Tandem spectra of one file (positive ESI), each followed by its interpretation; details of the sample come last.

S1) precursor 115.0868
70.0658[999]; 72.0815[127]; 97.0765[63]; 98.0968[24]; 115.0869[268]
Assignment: The ion is C5H11N2O+. Likely class: Carboxylic acids and derivatives. Observed at 4.7 min. Collision energy 35.
Candidates, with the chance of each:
3-aminopiperidin-2-one, NC1CCCNC1=O as [M+H]+ (0.34)
Ornithine, NCCCC(N)C(=O)O as [M+H-H2O]+ (0.28)
prolinamide, NC(=O)C1CCCN1 as [M+H]+ (0.07)
none of these (0.31)
Peak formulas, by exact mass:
70.0658 = C4H8N+ loss of CH3NO
72.0815 = C4H10N+ loss of HNCO
97.0765 = C5H9N2+ loss of H2O
115.0869 = C5H11N2O+ precursor

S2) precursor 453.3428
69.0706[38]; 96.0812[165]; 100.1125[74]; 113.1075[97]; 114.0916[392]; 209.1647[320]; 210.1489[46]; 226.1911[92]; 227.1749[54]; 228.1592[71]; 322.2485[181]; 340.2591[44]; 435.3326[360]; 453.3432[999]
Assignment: The ion is C24H45N4O4+. Likely class: Lactams. Observed at 2.2 min. Collision energy 35.
Peak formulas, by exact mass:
69.0706 = C5H9+
96.0812 = C6H10N+
100.1125 = C6H14N+
113.1075 = C6H13N2+
114.0916 = C6H12NO+
209.1647 = C12H21N2O+
210.1489 = C12H20NO2+
226.1911 = C12H24N3O+
228.1592 = C12H22NO3+
453.3432 = C24H45N4O4+ precursor

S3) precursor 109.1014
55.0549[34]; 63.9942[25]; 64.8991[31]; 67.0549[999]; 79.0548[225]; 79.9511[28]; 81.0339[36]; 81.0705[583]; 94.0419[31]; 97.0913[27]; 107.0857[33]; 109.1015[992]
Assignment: The ion is C8H13+. Observed at 2.1 min. Collision energy 35.
Peak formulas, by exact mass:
67.0549 = C5H7+ loss of C3H6
79.0548 = C6H7+ loss of C2H6
81.0705 = C6H9+ loss of C2H4
109.1015 = C8H13+ precursor

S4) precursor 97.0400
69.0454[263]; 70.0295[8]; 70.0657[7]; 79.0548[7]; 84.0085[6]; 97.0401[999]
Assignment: C4H5N2O+; most likely C4H4N2O as [M+H]+. No structure assigned. Observed at 3.0 min. Collision energy 35.
Candidates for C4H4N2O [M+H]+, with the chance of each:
1H-imidazole-5-carbaldehyde, O=Cc1cnc[nH]1 (0.14)
none of these (0.86)
Peak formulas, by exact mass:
69.0454 = C3H5N2+ loss of CO
97.0401 = C4H5N2O+ precursor

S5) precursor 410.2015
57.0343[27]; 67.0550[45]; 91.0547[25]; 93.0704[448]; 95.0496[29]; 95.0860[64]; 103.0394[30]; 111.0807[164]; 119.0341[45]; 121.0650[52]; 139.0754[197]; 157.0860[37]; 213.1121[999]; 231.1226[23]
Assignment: Ion C17H32NO10+; neutral C17H28O10, RDBE 4; structure open. Observed at 2.4 min. Collision energy 35.
Peak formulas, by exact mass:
67.0550 = C5H7+
93.0704 = C7H9+
95.0860 = C7H11+
111.0807 = C7H11O+
119.0341 = C4H7O4+
121.0650 = C8H9O+
139.0754 = C8H11O2+
213.1121 = C11H17O4+

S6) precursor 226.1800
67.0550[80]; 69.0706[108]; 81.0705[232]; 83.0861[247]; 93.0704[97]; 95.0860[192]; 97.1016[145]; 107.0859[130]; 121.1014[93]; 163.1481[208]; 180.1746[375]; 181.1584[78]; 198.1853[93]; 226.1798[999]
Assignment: The ion is C13H24NO2+. Observed at 1.9 min. Collision energy 35.
Peak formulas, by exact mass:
67.0550 = C5H7+
69.0706 = C5H9+
81.0705 = C6H9+
83.0861 = C6H11+
93.0704 = C7H9+
95.0860 = C7H11+
97.1016 = C7H13+
107.0859 = C8H11+
121.1014 = C9H13+
163.1481 = C12H19+ loss of CH5NO2
180.1746 = C12H22N+ loss of CH2O2
181.1584 = C12H21O+ loss of CH3NO
198.1853 = C12H24NO+ loss of CO
226.1798 = C13H24NO2+ precursor

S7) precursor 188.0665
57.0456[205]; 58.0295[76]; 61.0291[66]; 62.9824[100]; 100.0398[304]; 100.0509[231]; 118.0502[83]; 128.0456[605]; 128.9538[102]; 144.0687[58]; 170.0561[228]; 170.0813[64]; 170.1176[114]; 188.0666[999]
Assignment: The ion is C6H10N3O4+. Observed at 4.6 min. Collision energy 35.
Candidates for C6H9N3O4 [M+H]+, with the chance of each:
COC(=O)C1NCC(O)=NN=C1O (in silico) (0.09)
(3,5-dioxo-1,2,4-triazinan-2-yl)methyl acetate, CC(=O)OCN1NCC(=O)NC1=O (0.04)
none of these (0.87)
Peak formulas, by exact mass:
57.0456 = C2H5N2+
58.0295 = C2H4NO+
61.0291 = C2H5O2+
100.0398 = C4H6NO2+ loss of C2H4N2O2
100.0509 = C3H6N3O+ loss of C3H4O3
118.0502 = C4H8NO3+ loss of C2H2N2O
128.0456 = C4H6N3O2+ loss of C2H4O2
170.0561 = C6H8N3O3+ loss of H2O
188.0666 = C6H10N3O4+ precursor

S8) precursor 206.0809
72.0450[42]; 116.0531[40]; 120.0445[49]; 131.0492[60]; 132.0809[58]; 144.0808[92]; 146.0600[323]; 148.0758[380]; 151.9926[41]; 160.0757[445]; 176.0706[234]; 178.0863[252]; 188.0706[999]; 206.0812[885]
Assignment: C11H12NO3+; most likely C11H11NO3 as [M+H]+. No structure assigned. Observed at 2.2 min. Collision energy 35.
Candidates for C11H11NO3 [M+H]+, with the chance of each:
Indolelactic acid, O=C(O)C(O)Cc1c[nH]c2ccccc12 (0.06)
3-[(4-hydroxyanilino)methylidene]oxolan-2-one, O=C1OCCC1=CNc1ccc(O)cc1 (0.05)
C#CCCC(=O)Nc1c(O)cccc1O (in silico) (0.04)
none of these (0.85)
Peak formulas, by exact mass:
72.0450 = C3H6NO+
120.0445 = C7H6NO+ loss of C4H6O2
131.0492 = C9H7O+ loss of C2H5NO2
132.0809 = C9H10N+ loss of C2H2O3
144.0808 = C10H10N+ loss of CH2O3
146.0600 = C9H8NO+ loss of C2H4O2
148.0758 = C9H10NO+ loss of C2H2O2
160.0757 = C10H10NO+ loss of CH2O2
176.0706 = C10H10NO2+ loss of CH2O
178.0863 = C10H12NO2+ loss of CO
188.0706 = C11H10NO2+ loss of H2O
206.0812 = C11H12NO3+ precursor

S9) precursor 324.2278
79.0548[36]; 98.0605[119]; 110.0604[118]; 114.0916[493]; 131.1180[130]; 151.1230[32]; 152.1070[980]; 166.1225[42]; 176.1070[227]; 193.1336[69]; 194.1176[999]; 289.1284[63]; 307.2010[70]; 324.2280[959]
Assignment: C17H30N3O3+; most likely C17H29N3O3 as [M+H]+. No structure assigned. Observed at 2.3 min. Collision energy 35.
Peak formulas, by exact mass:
98.0605 = C5H8NO+
110.0604 = C6H8NO+
114.0916 = C6H12NO+
131.1180 = C6H15N2O+
152.1070 = C9H14NO+
166.1225 = C10H16NO+
176.1070 = C11H14NO+
193.1336 = C11H17N2O+
194.1176 = C11H16NO2+
324.2280 = C17H30N3O3+ precursor

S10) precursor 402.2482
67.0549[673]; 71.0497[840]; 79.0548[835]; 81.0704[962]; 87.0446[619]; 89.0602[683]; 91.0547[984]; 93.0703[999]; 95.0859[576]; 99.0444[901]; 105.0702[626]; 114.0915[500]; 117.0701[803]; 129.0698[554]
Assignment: Best ion formula, uncertain: C20H36NO7+. Observed at 2.1 min. Collision energy 35.
Peak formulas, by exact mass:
67.0549 = C5H7+
71.0497 = C4H7O+
79.0548 = C6H7+
81.0704 = C6H9+
87.0446 = C4H7O2+
89.0602 = C4H9O2+
91.0547 = C7H7+
93.0703 = C7H9+
95.0859 = C7H11+
99.0444 = C5H7O2+
105.0702 = C8H9+
114.0915 = C6H12NO+
117.0701 = C9H9+
129.0698 = C10H9+

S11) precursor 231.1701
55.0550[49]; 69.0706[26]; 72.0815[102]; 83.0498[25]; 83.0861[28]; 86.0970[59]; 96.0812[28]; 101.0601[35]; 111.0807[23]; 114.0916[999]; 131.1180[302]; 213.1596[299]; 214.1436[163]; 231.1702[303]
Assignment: The ion is C11H23N2O3+. Observed at 2.4 min. Collision energy 35.
Candidates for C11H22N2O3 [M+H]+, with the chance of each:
6-(5-hydroxypentanoylamino)hexanamide, NC(=O)CCCCCNC(=O)CCCCO (0.25)
none of these (0.75)
Peak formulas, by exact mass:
55.0550 = C4H7+
72.0815 = C4H10N+
86.0970 = C5H12N+
114.0916 = C6H12NO+
131.1180 = C6H15N2O+
213.1596 = C11H21N2O2+ loss of H2O
214.1436 = C11H20NO3+ loss of NH3
231.1702 = C11H23N2O3+ precursor

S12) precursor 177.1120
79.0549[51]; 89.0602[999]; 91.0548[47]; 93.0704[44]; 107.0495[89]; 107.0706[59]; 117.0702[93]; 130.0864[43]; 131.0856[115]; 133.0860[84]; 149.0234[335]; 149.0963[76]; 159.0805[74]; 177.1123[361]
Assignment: The ion is C8H17O4+. Observed at 2.1 min. Collision energy 35.
Peak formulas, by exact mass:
79.0549 = C6H7+ loss of C2H10O4
89.0602 = C4H9O2+ loss of C4H8O2
91.0548 = C7H7+ loss of CH10O4
93.0704 = C7H9+ loss of CH8O4
107.0495 = C7H7O+ loss of CH10O3
107.0706 = C4H11O3+ loss of C4H6O
133.0860 = C6H13O3+ loss of C2H4O
177.1123 = C8H17O4+ precursor

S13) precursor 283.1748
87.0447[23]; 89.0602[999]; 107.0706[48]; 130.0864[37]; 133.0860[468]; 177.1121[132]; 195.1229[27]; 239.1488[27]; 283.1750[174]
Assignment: Level 2: Hexaethylene glycol | C12H26O7 | [M+H]+ | OCCOCCOCCOCCOCCOCCO. Class: Organic oxygen compounds > Organooxygen compounds. Observed at 2.0 min. Collision energy 35.
Peak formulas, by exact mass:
87.0447 = C4H7O2+
89.0602 = C4H9O2+ (piece *CCOCCO)
133.0860 = C6H13O3+ (piece *CCOCCOCCO)
177.1121 = C8H17O4+ (piece *CCOCCOCCOCCO)
195.1229 = C8H19O5+ (piece *OCCOCCOCCOCCO)
239.1488 = C10H23O6+ loss of C2H4O
283.1750 = C12H27O7+ precursor

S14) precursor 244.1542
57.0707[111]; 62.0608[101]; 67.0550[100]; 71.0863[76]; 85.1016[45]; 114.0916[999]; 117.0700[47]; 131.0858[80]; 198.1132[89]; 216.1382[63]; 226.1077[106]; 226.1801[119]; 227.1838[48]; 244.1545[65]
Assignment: The ion is C12H22NO4+. Observed at 3.7 min. Collision energy 35.
Peak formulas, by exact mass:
57.0707 = C4H9+
62.0608 = C2H8NO+
67.0550 = C5H7+
71.0863 = C5H11+
85.1016 = C6H13+
114.0916 = C6H12NO+
117.0700 = C9H9+
131.0858 = C10H11+
198.1132 = C10H16NO3+ loss of C2H6O
244.1545 = C12H22NO4+ precursor

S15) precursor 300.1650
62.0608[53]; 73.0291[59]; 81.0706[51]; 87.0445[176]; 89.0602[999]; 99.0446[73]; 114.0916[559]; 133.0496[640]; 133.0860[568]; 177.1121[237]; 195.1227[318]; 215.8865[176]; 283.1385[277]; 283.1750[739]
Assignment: The ion is C11H26NO8+. Observed at 2.3 min. Collision energy 35.
Peak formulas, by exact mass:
73.0291 = C3H5O2+
81.0706 = C6H9+
87.0445 = C4H7O2+
89.0602 = C4H9O2+
99.0446 = C5H7O2+
133.0496 = C5H9O4+
133.0860 = C6H13O3+
177.1121 = C8H17O4+
195.1227 = C8H19O5+
283.1385 = C11H23O8+ loss of NH3

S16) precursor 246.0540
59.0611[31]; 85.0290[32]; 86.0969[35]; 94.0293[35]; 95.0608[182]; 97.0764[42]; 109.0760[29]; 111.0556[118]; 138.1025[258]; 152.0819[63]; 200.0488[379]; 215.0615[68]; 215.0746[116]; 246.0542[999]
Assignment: Best ion formula, uncertain: C8H12N3O4S+. Observed at 4.4 min. Collision energy 35.
Peak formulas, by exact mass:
59.0611 = C2H7N2+
85.0290 = C4H5O2+
86.0969 = C5H12N+
94.0293 = C5H4NO+
95.0608 = C5H7N2+
97.0764 = C5H9N2+
109.0760 = C6H9N2+
111.0556 = C5H7N2O+
138.1025 = C7H12N3+
152.0819 = C7H10N3O+ loss of CH2O3S
200.0488 = C7H10N3O2S+ loss of CH2O2
246.0542 = C8H12N3O4S+ precursor

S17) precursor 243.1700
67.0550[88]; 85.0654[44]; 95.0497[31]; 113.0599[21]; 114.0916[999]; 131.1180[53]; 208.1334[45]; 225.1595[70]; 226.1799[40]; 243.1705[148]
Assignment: The ion is C12H23N2O3+. Observed at 2.1 min. Collision energy 35.
Peak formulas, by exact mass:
67.0550 = C5H7+
85.0654 = C5H9O+
114.0916 = C6H12NO+
131.1180 = C6H15N2O+
208.1334 = C12H18NO2+ loss of H2O + NH3
225.1595 = C12H21N2O2+ loss of H2O
243.1705 = C12H23N2O3+ precursor

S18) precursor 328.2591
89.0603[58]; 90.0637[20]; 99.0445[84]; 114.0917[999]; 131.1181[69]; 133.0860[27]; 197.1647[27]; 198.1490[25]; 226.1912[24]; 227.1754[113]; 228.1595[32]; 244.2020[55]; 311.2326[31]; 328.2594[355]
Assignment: C17H34N3O3+; most likely C17H33N3O3 as [M+H]+. No structure assigned. Likely class: Fatty Acyls. Observed at 2.0 min. Collision energy 35.
Candidates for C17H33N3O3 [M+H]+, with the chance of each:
CCCCC(=O)NCCCCCC(=O)NCCCCCC(N)=O (in silico) (0.15)
none of these (0.85)
Peak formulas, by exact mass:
99.0445 = C5H7O2+
114.0917 = C6H12NO+
131.1181 = C6H15N2O+
227.1754 = C12H23N2O2+
244.2020 = C12H26N3O2+ loss of C5H8O
328.2594 = C17H34N3O3+ precursor

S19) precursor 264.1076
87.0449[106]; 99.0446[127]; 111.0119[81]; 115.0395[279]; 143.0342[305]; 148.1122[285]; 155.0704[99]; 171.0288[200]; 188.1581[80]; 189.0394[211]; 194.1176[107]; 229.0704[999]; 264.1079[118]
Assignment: C10H18NO7+; most likely C10H14O7 as [M+NH4]+. No structure assigned. Observed at 3.0 min. Collision energy 35.
Peak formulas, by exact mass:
87.0449 = C4H7O2+
99.0446 = C5H7O2+
115.0395 = C5H7O3+
143.0342 = C6H7O4+
155.0704 = C8H11O3+
171.0288 = C7H7O5+ loss of C3H11NO2
189.0394 = C7H9O6+ loss of C3H9NO
229.0704 = C10H13O6+ loss of H2O + NH3
264.1079 = C10H18NO7+ precursor

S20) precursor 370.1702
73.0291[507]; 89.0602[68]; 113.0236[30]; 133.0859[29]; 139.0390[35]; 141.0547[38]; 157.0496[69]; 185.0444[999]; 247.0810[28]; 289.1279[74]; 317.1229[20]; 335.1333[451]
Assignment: C14H28NO10+; most likely C14H24O10 as [M+NH4]+. No structure assigned. Observed at 2.4 min. Collision energy 35.
Peak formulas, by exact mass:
73.0291 = C3H5O2+
89.0602 = C4H9O2+
157.0496 = C7H9O4+
185.0444 = C8H9O5+

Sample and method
MS platform: Q Exactive
Preparation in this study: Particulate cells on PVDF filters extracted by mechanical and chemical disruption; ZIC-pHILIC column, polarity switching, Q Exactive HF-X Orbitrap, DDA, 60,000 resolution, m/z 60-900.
Sample: setting: Puget Sound seawater, 8 m depth, summer; method: HILIC positive mode DDA; treatment: 13C7,15N-labelled homarine; dose: 90 nM; time: 96 hours; latitude and longitude as deposited: 48.15 N, 123.01 W; material: marine particulate matter on filter
Title: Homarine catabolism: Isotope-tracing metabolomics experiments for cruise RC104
